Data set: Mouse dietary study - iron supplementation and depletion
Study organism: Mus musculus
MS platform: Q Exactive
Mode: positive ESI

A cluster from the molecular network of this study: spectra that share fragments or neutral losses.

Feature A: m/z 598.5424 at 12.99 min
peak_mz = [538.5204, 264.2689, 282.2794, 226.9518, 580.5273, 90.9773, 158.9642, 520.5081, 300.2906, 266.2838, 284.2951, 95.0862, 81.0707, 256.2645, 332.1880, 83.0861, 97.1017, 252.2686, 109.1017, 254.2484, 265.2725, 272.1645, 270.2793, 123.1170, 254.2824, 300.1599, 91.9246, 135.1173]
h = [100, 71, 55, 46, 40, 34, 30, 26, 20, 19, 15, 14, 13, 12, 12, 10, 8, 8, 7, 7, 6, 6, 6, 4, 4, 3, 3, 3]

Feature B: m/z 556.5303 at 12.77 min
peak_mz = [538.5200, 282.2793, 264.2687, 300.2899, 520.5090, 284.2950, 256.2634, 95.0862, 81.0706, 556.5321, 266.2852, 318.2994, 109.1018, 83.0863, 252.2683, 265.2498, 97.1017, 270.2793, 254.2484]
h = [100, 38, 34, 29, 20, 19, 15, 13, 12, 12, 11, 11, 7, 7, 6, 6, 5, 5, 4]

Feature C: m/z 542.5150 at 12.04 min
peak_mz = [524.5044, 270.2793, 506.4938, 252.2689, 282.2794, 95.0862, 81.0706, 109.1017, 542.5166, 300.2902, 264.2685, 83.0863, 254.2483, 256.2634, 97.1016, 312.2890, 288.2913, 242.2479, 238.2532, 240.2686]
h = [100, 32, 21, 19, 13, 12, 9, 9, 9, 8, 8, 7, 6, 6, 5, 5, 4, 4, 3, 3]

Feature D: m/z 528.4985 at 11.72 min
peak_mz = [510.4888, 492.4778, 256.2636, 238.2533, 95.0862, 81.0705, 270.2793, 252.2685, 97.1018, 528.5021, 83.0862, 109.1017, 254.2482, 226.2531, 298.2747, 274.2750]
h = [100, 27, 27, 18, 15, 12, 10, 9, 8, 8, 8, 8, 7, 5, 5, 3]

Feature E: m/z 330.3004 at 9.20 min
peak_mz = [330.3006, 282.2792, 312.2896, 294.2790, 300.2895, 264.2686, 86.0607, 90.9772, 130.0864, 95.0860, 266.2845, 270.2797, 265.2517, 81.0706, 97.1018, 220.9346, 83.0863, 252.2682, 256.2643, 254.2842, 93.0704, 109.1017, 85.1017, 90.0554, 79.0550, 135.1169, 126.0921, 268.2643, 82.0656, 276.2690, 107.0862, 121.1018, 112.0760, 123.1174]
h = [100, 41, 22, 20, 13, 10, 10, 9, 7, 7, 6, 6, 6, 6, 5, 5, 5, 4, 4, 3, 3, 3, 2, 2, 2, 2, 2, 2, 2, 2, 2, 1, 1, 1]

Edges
D to C: +14.0164, +CH2
C to B: +14.0154, +CH2
B to A: +42.0121, +C2H2O
E to B: +226.2299, +C15H30O

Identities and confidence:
D: Likely formula C32H65NO4 ([M+H]+, ion C32H66NO4+). Class: Sphingolipids. Estimated probability 0.99.
C: Likely formula C33H67NO4 ([M+H]+, ion C33H68NO4+). Class: Sphingolipids. Estimated probability 0.97.
B: Composition C34H70NO4+; not identified further.
A: Likely formula C36H71NO5 ([M+H]+, ion C36H72NO5+). Estimated probability 0.99.
E: Peaks explained: 312.2896 C19H38NO2+, 300.2895 C18H38NO2+, 294.2790 C19H36NO+, 282.2792 C18H36NO+, 264.2686 C18H34N+, 86.0607 C4H8NO+. Composition C19H40NO3+; not identified further. Estimated probability 0.99.
